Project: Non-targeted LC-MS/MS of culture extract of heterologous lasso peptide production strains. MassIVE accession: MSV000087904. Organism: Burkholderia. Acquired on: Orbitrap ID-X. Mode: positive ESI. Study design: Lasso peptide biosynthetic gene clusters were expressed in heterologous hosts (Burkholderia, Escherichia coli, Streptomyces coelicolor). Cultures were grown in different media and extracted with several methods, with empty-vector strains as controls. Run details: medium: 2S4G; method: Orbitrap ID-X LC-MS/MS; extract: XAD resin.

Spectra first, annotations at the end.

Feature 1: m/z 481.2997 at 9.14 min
81.0699 35
95.0855 39
107.0856 26 C8H11+
109.1012 35 C8H13+
119.0856 21 C9H11+
121.1012 20 C9H13+
135.1169 21 C10H15+
145.1013 30 C11H13+
147.1169 30 C11H15+
159.1171 29 C12H15+
161.1326 21 C12H17+
199.1484 24 C15H19+
201.1641 23 C15H21+
213.1641 37 C16H21+
215.1798 37 C16H23+
227.1799 32 C17H23+
241.1954 25 C18H25+
255.2112 33 C19H27+
365.3207 84
383.3317 100 C27H43O+
401.3419 33 C27H45O2+
463.2879 90 C27H43O4S+
Feature 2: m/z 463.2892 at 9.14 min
81.0699 55 C6H9+
93.0699 30 C7H9+
95.0856 62 C7H11+
105.0700 36 C8H9+
107.0856 44 C8H11+
109.1012 40 C8H13+
119.0856 38 C9H11+
133.1013 41 C10H13+
145.1013 51 C11H13+
147.1170 47 C11H15+
159.1171 59 C12H15+
161.1327 34 C12H17+
173.1328 29 C13H17+
199.1484 33 C15H19+
213.1642 67 C16H21+
215.1799 35 C16H23+
227.1800 46 C17H23+
241.1955 45 C18H25+
255.2111 51 C19H27+
365.3207 90 C27H41+
383.3319 72 C27H43O+
463.2879 100 C27H43O4S+ (precursor)
Feature 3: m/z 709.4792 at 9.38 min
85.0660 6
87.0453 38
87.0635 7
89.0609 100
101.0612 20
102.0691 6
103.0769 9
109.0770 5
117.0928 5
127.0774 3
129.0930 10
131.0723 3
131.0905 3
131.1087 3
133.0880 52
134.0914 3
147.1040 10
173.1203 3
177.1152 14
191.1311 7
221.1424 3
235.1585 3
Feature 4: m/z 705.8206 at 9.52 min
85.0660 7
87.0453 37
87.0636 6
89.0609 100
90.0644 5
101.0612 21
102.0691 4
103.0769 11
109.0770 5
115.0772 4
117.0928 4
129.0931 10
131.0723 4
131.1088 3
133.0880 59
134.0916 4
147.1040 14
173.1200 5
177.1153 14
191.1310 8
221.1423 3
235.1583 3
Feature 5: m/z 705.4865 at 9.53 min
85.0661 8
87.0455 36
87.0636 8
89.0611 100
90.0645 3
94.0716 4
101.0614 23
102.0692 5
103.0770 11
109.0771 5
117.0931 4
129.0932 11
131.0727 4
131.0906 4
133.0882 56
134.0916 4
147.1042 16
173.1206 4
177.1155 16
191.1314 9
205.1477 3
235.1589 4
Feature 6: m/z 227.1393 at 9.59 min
58.0652 3 C3H8N+
68.0495 47 C4H6N+
70.0652 11 C4H8N+
72.0445 6 C3H6NO+
80.0495 3 C5H6N+
86.0601 76 C4H8NO+
86.0964 100 C5H12N+
114.0551 20 C5H8NO2+
114.0914 7 C6H12NO+
124.1122 4 C8H14N+
136.1122 6 C9H14N+
153.1387 8 C9H17N2+
181.1338 6 C10H17N2O+
199.1443 3 C10H19N2O2+
227.1393 15 C11H19N2O3+ (precursor)
Feature 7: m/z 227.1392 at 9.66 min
57.0700 4
58.0653 3 C3H8N+
68.0496 48 C4H6N+
69.0700 2 C5H9+
70.0652 10 C4H8N+
72.0445 6 C3H6NO+
80.0496 3 C5H6N+
86.0602 78 C4H8NO+
86.0964 100 C5H12N+
91.0543 2
114.0551 19 C5H8NO2+
114.0915 6 C6H12NO+
124.1122 4 C8H14N+
136.1123 6 C9H14N+
153.1388 8 C9H17N2+
171.0807 3
181.1338 5 C10H17N2O+
199.1444 3 C10H19N2O2+
227.1396 15 C11H19N2O3+ (precursor)
Feature 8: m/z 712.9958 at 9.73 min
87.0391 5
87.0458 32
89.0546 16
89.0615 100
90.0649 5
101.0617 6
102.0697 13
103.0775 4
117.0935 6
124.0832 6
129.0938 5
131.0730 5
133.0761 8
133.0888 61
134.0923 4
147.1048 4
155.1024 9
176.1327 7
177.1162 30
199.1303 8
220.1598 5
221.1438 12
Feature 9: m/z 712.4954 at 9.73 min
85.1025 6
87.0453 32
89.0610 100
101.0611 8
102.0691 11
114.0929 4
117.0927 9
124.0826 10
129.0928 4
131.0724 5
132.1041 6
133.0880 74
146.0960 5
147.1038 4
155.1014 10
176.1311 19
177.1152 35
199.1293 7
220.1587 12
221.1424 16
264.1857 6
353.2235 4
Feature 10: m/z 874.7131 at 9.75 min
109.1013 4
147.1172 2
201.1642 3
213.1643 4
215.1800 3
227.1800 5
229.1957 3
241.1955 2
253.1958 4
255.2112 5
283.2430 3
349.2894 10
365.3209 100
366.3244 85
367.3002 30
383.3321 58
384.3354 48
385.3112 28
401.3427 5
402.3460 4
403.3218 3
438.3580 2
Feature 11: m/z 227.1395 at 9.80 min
58.0653 3 C3H8N+
68.0496 47 C4H6N+
70.0652 11 C4H8N+
72.0445 6 C3H6NO+
80.0496 3 C5H6N+
86.0602 75 C4H8NO+
86.0964 100 C5H12N+
114.0551 19 C5H8NO2+
114.0915 7 C6H12NO+
124.1122 4 C8H14N+
136.1122 6 C9H14N+
153.1387 8 C9H17N2+
181.1339 6 C10H17N2O+
199.1444 3 C10H19N2O2+
227.1393 15 C11H19N2O3+ (precursor)
Feature 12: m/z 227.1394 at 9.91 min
58.0652 3 C3H8N+
68.0495 50 C4H6N+
69.0699 2 C5H9+
70.0652 12 C4H8N+
72.0444 6 C3H6NO+
80.0495 3 C5H6N+
86.0601 77 C4H8NO+
86.0964 100 C5H12N+
114.0550 19 C5H8NO2+
114.0914 7 C6H12NO+
124.1122 4 C8H14N+
136.1122 6 C9H14N+
153.1387 9 C9H17N2+
181.1338 6 C10H17N2O+
199.1443 3 C10H19N2O2+
227.1393 14 C11H19N2O3+ (precursor)
Feature 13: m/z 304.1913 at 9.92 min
91.0543 5 C7H7+
146.0602 8 C9H8NO+
160.1124 3
164.1071 5 C10H14NO+
174.0553 6 C10H8NO2+
176.1070 4 C11H14NO+
186.1280 3
188.1071 9 C12H14NO+
189.1149 19 C12H15NO+•
190.1229 3
192.0658 8 C10H10NO3+
202.1228 63 C13H16NO+
206.1181 3
216.1752 6 C15H22N+
230.1179 44 C14H16NO2+
232.1696 3
244.1698 18 C16H22NO+
245.1777 28 C16H23NO+•
247.1206 17 C14H17NO3+•
248.1284 100 C14H18NO3+
286.1806 32 C18H24NO2+
304.1909 100 C18H26NO3+ (precursor)
Feature 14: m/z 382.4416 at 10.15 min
69.0699 1
71.0855 17 C5H11+
85.1011 7 C6H13+
200.2374 19 C13H30N+
382.4407 100 C26H56N+ (precursor)
Feature 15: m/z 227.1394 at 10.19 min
58.0652 3 C3H8N+
68.0495 52 C4H6N+
69.0699 2 C5H9+
70.0651 12 C4H8N+
72.0444 6 C3H6NO+
80.0495 3 C5H6N+
86.0601 77 C4H8NO+
86.0963 100 C5H12N+
114.0550 18 C5H8NO2+
114.0913 7 C6H12NO+
124.1121 4 C8H14N+
136.1121 6 C9H14N+
153.1386 9 C9H17N2+
181.1337 5 C10H17N2O+
199.1442 3 C10H19N2O2+
227.1392 14 C11H19N2O3+ (precursor)
Feature 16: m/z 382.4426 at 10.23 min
69.0698 1
71.0855 12 C5H11+
85.1011 6 C6H13+
200.2374 17 C13H30N+
382.4409 100 C26H56N+ (precursor)
Feature 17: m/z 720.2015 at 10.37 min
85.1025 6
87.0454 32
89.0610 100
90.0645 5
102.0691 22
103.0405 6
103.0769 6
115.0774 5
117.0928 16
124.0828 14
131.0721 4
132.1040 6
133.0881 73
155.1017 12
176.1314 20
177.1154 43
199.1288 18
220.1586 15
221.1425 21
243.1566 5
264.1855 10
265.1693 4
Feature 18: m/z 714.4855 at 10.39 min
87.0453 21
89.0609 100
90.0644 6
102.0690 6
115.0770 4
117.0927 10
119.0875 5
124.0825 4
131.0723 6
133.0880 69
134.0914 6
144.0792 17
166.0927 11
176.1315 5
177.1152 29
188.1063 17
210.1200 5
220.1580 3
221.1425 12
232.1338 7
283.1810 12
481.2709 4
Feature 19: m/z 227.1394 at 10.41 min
58.0652 3 C3H8N+
68.0495 53 C4H6N+
69.0699 2 C5H9+
70.0651 12 C4H8N+
72.0444 6 C3H6NO+
80.0495 3 C5H6N+
86.0601 78 C4H8NO+
86.0964 100 C5H12N+
114.0550 18 C5H8NO2+
114.0914 6 C6H12NO+
124.1121 4 C8H14N+
136.1122 5 C9H14N+
153.1387 9 C9H17N2+
181.1338 6 C10H17N2O+
199.1443 3 C10H19N2O2+
227.1393 14 C11H19N2O3+ (precursor)
Feature 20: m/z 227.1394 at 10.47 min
58.0652 3 C3H8N+
68.0495 52 C4H6N+
69.0699 2 C5H9+
70.0651 12 C4H8N+
72.0444 6 C3H6NO+
80.0495 3 C5H6N+
86.0601 77 C4H8NO+
86.0964 100 C5H12N+
114.0550 17 C5H8NO2+
114.0914 6 C6H12NO+
124.1122 4 C8H14N+
136.1122 6 C9H14N+
153.1387 9 C9H17N2+
181.1338 6 C10H17N2O+
199.1444 3 C10H19N2O2+
227.1394 14 C11H19N2O3+ (precursor)

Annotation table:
1 (481.2997): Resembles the [M+H-2H2O]+ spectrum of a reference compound (CC(CCCC(C)(O)COS(=O)(=O)O)C1CCC2C3C(O)CC4CC(O)CCC4(C)C3CC(O)C12C, m/z 497.2931); the precursor differs by -O. That gives C27H45O5S+. The formula is firmer than the structure.
2 (463.2892): Likely formula C27H46O6S ([M+H-2H2O]+, ion C27H43O4S+). Class: Steroids and steroid derivatives.
3 (709.4792): Not annotated.
4 (705.8206): Unassigned.
5 (705.4865): Not annotated.
6 (227.1393): cyclo(L-Leu-L-4-Hyp), C11H18N2O3, [M+H]+, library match (level 2). SMILES CC(C)CC1NC(=O)C2CC(O)CN2C1=O Stereochemistry is not determined. Compound class: Organic acids and derivatives > Carboxylic acids and derivatives.
7 (227.1392): Level 3: C11H18N2O3 | [M+H]+ | cyclo(L-Leu-L-4-Hyp) or isomer | CC(C)CC1NC(=O)C2CC(O)CN2C1=O. (Organic acids and derivatives > Carboxylic acids and derivatives)
8 (712.9958): No confident match or formula.
9 (712.4954): No annotation.
10 (874.7131): No annotation.
11 (227.1395): C11H18N2O3, seen as [M+H]+. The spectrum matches cyclo(L-Leu-L-4-Hyp), CC(C)CC1NC(=O)C2CC(O)CN2C1=O (MSI level 2). Stereochemistry is not determined. (Carboxylic acids and derivatives)
12 (227.1394): Level 2: cyclo(L-Leu-L-4-Hyp) | C11H18N2O3 | [M+H]+ | CC(C)CC1NC(=O)C2CC(O)CN2C1=O Isomers are not excluded. Belongs to Organic acids and derivatives > Carboxylic acids and derivatives.
13 (304.1913): Composition C18H26NO3+; not identified further. (p = 1.00)
14 (382.4416): Composition C26H56N+; not identified further. Class: Organonitrogen compounds. (p = 1.00)
15 (227.1394): C11H18N2O3, seen as [M+H]+. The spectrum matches cyclo(L-Leu-L-4-Hyp), CC(C)CC1NC(=O)C2CC(O)CN2C1=O (MSI level 2). Stereochemistry is not determined. (Carboxylic acids and derivatives)
16 (382.4426): Composition C26H56N+; not identified further. Class: Organonitrogen compounds. (p = 1.00)
17 (720.2015): No confident match or formula.
18 (714.4855): Unassigned.
19 (227.1394): C11H18N2O3, seen as [M+H]+. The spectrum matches cyclo(L-Leu-L-4-Hyp), CC(C)CC1NC(=O)C2CC(O)CN2C1=O (MSI level 2). Isomers are not excluded. Class: Carboxylic acids and derivatives.
20 (227.1394): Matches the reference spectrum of cyclo(L-Leu-L-4-Hyp). Formula C11H18N2O3, ion [M+H]+, structure CC(C)CC1NC(=O)C2CC(O)CN2C1=O. Isomers are not excluded. Compound class: Organic acids and derivatives / Carboxylic acids and derivatives.
